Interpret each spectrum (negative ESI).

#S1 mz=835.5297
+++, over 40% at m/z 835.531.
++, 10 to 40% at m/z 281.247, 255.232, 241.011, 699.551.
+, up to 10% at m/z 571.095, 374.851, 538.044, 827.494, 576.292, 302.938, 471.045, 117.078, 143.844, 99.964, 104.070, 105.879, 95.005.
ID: Head-group and chain ions give phosphatidylinositol: PI 16:0_18:1, C43H81O13P, [M-H]-. Chain lengths come from the fragments; sn-positions and double-bond positions are open. Eluted at 5.8 min. CE 35.
Assigned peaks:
835.531 = precursor
302.938 = C5H4O13P-
281.247 = C18H33O2-
255.232 = C16H31O2-

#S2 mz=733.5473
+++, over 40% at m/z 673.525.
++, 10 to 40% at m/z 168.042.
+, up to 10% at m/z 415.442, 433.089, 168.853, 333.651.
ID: [M+HCOO]- of SM 33:1;O2, C38H77N2O6P (rule-based lipid annotation). Sum composition; the individual chains are not resolved. Eluted at 5.8 min. CE 35.
Assigned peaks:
673.525 = C37H74N2O6P- (C2H4O2 lost)
168.042 = C4H11NO4P-

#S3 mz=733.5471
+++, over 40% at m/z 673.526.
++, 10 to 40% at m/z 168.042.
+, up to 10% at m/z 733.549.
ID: sphingomyelin; SM 33:1;O2; C38H77N2O6P; [M+HCOO]-. Eluted at 5.9 min. CE 35.
Assigned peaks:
733.549 = precursor
673.526 = C37H74N2O6P- (C2H4O2 lost)
168.042 = C4H11NO4P-

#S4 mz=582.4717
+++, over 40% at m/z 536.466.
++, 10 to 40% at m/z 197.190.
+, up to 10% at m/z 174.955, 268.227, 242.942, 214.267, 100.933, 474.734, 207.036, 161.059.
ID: Ion formula C34H64NO6-; adduct and structure open. Confidence 0.99. Eluted at 6.0 min. CE 35.
Assigned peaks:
536.466 = C33H62NO4- (CH2O2 lost)
268.227 = C16H30NO2-
197.190 = C13H25O-

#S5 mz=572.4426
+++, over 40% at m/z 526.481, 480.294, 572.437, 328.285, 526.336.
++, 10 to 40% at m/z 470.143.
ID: No confident match or formula. Eluted at 6.1 min. CE 35.

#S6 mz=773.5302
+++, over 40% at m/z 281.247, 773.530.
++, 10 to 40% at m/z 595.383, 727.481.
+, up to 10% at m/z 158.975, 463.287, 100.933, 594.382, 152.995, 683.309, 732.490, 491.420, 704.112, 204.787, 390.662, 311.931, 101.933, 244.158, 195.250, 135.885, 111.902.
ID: Lipid: PG 18:1_18:1 (C42H79O10P, [M-H]-). Eluted at 6.1 min. CE 35.
Assigned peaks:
773.530 = precursor
281.247 = C18H33O2-

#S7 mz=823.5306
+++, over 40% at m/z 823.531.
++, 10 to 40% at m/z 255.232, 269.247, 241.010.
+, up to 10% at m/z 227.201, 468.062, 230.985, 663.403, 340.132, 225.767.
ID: Level 3: PI 16:0_17:0 | C42H81O13P | [M-H]-. The spectrum gives chain length, not branching or attachment site. Eluted at 6.1 min. CE 35.
Assigned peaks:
823.531 = precursor
663.403 = C30H64O13P-
269.247 = C17H33O2-
255.232 = C16H31O2-
241.010 = C6H10O8P-
227.201 = C14H27O2-

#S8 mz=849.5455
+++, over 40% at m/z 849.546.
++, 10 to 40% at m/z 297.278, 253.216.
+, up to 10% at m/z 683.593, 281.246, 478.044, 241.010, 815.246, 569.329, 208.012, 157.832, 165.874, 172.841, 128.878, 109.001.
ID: Fragments are those of a phosphatidylinositol. Mass fits PI 16:1_19:0, C44H83O13P, as [M-H]-. Chain lengths come from the fragments; sn-positions and double-bond positions are open. Eluted at 6.1 min. CE 35.
Assigned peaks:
849.546 = precursor
569.329 = C30H49O10-
297.278 = C19H37O2-
281.246 = C18H33O2-
253.216 = C16H29O2-
241.010 = C6H10O8P-

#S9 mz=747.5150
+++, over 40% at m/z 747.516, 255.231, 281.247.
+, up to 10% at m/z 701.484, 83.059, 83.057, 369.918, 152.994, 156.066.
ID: Head-group and chain ions give phosphatidylglycerol (or its isomer BMP): PG 16:0_18:1, C40H77O10P, [M-H]-. Chain lengths come from the fragments; sn-positions and double-bond positions are open. Eluted at 6.1 min. CE 35.
Assigned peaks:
747.516 = precursor
281.247 = C18H33O2-
255.231 = C16H31O2-

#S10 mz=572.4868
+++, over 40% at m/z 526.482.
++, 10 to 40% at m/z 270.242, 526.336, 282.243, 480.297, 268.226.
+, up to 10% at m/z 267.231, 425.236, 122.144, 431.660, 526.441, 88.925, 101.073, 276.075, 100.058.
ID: Ion formula C33H66NO6-; adduct and structure open. Likely class: Sphingolipids. Confidence 1.00. Eluted at 6.2 min. CE 35.
Assigned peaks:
526.482 = C32H64NO4- (CH2O2 lost)
526.441 = C31H60NO5- (C2H6O lost)
282.243 = C17H32NO2-
270.242 = C16H32NO2-
268.226 = C16H30NO2-
267.231 = C17H31O2-

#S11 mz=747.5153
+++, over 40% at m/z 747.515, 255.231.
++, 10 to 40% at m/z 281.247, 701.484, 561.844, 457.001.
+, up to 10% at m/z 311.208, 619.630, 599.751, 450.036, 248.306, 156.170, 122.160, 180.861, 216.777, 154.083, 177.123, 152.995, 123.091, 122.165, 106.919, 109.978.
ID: PG 16:0_18:1, C40H77O10P, [M-H]-; phosphatidylglycerol (or its isomer BMP) by its class-specific fragments. Eluted at 6.2 min. CE 35.
Assigned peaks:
747.515 = precursor
311.208 = C14H31O7-
281.247 = C18H33O2-
255.231 = C16H31O2-
152.995 = C3H6O5P-

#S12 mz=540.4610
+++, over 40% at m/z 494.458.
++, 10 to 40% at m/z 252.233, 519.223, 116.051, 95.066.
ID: Ion formula C32H62NO5-; adduct and structure open. Confidence 0.91. Eluted at 6.2 min. CE 35.
Assigned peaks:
494.458 = C31H60NO3- (CH2O2 lost)
252.233 = C16H30NO-
116.051 = C8H6N-

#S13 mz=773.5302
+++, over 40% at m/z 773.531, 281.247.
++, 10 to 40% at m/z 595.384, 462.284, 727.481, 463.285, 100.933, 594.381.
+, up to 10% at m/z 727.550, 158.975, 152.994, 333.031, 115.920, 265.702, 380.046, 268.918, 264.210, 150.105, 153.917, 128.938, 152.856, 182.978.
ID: Level 3: PG 18:1_18:1 | C42H79O10P | [M-H]-. Chain lengths come from the fragments; sn-positions and double-bond positions are open. Eluted at 6.2 min. CE 35.
Assigned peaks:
773.531 = precursor
281.247 = C18H33O2-
152.994 = C3H6O5P-

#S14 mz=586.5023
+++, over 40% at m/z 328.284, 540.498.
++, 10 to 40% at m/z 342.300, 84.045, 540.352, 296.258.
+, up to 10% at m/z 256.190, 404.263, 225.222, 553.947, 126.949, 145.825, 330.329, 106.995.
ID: Ion formula C34H68NO6-; adduct and structure open. Likely class: Sphingolipids. Confidence 1.00. Eluted at 6.3 min. CE 35.
Assigned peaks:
540.498 = C33H66NO4- (CH2O2 lost)
342.300 = C20H40NO3-
328.284 = C19H38NO3-
296.258 = C18H34NO2-
256.190 = C14H26NO3-
225.222 = C15H29O-
84.045 = C4H6NO-

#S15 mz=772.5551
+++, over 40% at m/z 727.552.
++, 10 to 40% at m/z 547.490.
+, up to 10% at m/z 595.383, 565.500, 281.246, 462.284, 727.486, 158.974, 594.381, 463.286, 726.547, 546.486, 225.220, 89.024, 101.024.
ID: Ion formula C42H78NO11-; adduct and structure open. Likely class: Sphingolipids. Confidence 0.92. Eluted at 6.3 min. CE 35.
Assigned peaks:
565.500 = C39H65O2-
281.246 = C18H33O2-

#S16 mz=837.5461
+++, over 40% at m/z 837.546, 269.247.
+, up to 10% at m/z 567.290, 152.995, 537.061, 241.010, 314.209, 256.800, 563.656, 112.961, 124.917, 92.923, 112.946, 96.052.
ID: phosphatidylinositol; PI 17:0_17:0; C43H83O13P; [M-H]-. The spectrum gives chain length, not branching or attachment site. Eluted at 6.3 min. CE 35.
Assigned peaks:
837.546 = precursor
567.290 = C26H48O11P-
269.247 = C17H33O2-
241.010 = C6H10O8P-
152.995 = C3H6O5P-

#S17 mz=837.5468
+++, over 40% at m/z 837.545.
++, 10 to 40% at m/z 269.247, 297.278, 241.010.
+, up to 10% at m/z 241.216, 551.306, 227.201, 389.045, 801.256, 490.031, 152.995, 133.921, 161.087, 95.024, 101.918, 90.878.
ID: Level 3: PI 34:0 | C43H83O13P | [M-H]-. Eluted at 6.4 min. CE 35.
Assigned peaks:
837.545 = precursor
297.278 = C19H37O2-
269.247 = C17H33O2-
241.216 = C15H29O2-
241.010 = C6H10O8P-
227.201 = C14H27O2-
152.995 = C3H6O5P-

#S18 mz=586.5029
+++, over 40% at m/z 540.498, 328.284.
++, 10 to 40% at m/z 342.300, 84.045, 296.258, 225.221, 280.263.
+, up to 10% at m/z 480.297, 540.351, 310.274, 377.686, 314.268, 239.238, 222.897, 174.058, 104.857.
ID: Ion formula C34H68NO6-; adduct and structure open. Likely class: Sphingolipids. Confidence 1.00. Eluted at 6.5 min. CE 35.
Assigned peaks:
540.498 = C33H66NO4- (CH2O2 lost)
342.300 = C20H40NO3-
328.284 = C19H38NO3-
314.268 = C18H36NO3-
310.274 = C19H36NO2-
296.258 = C18H34NO2-
280.263 = C18H34NO-
239.238 = C16H31O-
225.221 = C15H29O-
84.045 = C4H6NO-

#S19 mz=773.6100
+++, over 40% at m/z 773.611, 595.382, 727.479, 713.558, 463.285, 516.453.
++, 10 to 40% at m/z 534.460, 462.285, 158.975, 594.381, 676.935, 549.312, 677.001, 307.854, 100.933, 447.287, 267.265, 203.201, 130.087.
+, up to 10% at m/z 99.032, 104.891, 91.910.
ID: Unknown. Eluted at 6.5 min. CE 35.

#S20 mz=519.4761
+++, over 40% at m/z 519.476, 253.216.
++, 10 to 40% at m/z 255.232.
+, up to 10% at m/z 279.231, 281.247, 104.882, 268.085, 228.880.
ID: C34H63O3-; most likely C34H64O3 as [M-H]-. No structure assigned. Confidence 0.97. Eluted at 6.5 min. CE 35.
Assigned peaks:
519.476 = precursor
281.247 = C18H33O2-
279.231 = C18H31O2-
255.232 = C16H31O2-
253.216 = C16H29O2-
Ranked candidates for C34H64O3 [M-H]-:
[(Z,12R)-12-hydroxyoctadec-9-enyl] (Z)-hexadec-9-enoate, CCCCCCC=CCCCCCCCC(=O)OCCCCCCCCC=CCC(O)CCCCCC: 20%
[(Z)-hexadec-9-enoyl] octadecanoate, CCCCCCC=CCCCCCCCC(=O)OC(=O)CCCCCCCCCCCCCCCCC: 12%
16-hydroxyhexadecyl (9Z,12Z)-octadeca-9,12-dienoate, CCCCCC=CCC=CCCCCCCCC(=O)OCCCCCCCCCCCCCCCCO: 6%
not listed: 62%

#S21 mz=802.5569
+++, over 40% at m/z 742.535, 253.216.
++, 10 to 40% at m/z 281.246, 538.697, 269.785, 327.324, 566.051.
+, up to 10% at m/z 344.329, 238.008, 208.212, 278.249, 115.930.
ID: Head-group and chain ions give phosphatidylcholine: PC 16:1_18:1, C42H80NO8P, [M+HCOO]-. Eluted at 6.6 min. CE 35.
Assigned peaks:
742.535 = C41H77NO8P- (C2H4O2 lost)
327.324 = C21H43O2-
281.246 = C18H33O2-
278.249 = C18H32NO-
253.216 = C16H29O2-

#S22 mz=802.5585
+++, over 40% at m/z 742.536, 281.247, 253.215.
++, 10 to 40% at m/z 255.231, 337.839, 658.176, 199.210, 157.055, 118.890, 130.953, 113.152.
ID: Fragments are those of a phosphatidylcholine. Mass fits PC 16:1_18:1, C42H80NO8P, as [M+HCOO]-. Chain lengths come from the fragments; sn-positions and double-bond positions are open. Eluted at 6.7 min. CE 35.
Assigned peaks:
742.536 = C41H77NO8P- (C2H4O2 lost)
281.247 = C18H33O2-
255.231 = C16H31O2-
253.215 = C16H29O2-
130.953 = C3O4P-

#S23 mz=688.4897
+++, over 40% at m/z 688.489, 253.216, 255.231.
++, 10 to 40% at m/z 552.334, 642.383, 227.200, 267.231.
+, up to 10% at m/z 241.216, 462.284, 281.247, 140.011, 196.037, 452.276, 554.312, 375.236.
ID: Head-group and chain ions give phosphatidylethanolamine: PE 16:0_16:1, C37H72NO8P, [M-H]-. Eluted at 6.7 min. CE 35.
Assigned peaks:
688.489 = precursor
281.247 = C18H33O2-
267.231 = C17H31O2-
255.231 = C16H31O2-
253.216 = C16H29O2-
241.216 = C15H29O2-
227.200 = C14H27O2-
140.011 = C2H7NO4P-

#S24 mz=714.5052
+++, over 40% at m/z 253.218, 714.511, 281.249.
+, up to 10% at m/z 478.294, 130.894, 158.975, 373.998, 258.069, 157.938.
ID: C39H73NO8P-; most likely C39H74NO8P as [M-H]-. No structure assigned. Likely class: Glycerophospholipids. Confidence 0.98. Eluted at 6.7 min. CE 35.
Assigned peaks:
714.511 = precursor
478.294 = C23H45NO7P-
281.249 = C18H33O2-
253.218 = C16H29O2-

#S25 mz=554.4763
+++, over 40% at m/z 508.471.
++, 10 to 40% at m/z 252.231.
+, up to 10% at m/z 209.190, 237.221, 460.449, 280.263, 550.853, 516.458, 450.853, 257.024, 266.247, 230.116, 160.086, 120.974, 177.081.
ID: Ion formula C33H64NO5-; adduct and structure open. Likely class: Sphingolipids. Confidence 1.00. Eluted at 6.7 min. CE 35.
Assigned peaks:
516.458 = C30H62NO5- (C3H2 lost)
508.471 = C32H62NO3- (CH2O2 lost)
460.449 = C31H58NO- (C2H6O4 lost)
280.263 = C18H34NO-
252.231 = C16H30NO-
237.221 = C16H29O-
209.190 = C14H25O-

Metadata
Species: Homo sapiens
MS platform: Obitrap ID-X Tribrid
This injection: clinical group: deceased body donor; method: HILIC, negative ESI, metabolomics; decomposition stage: Skeletonised; material: tibial bone; time: 219 days post-mortem
Title: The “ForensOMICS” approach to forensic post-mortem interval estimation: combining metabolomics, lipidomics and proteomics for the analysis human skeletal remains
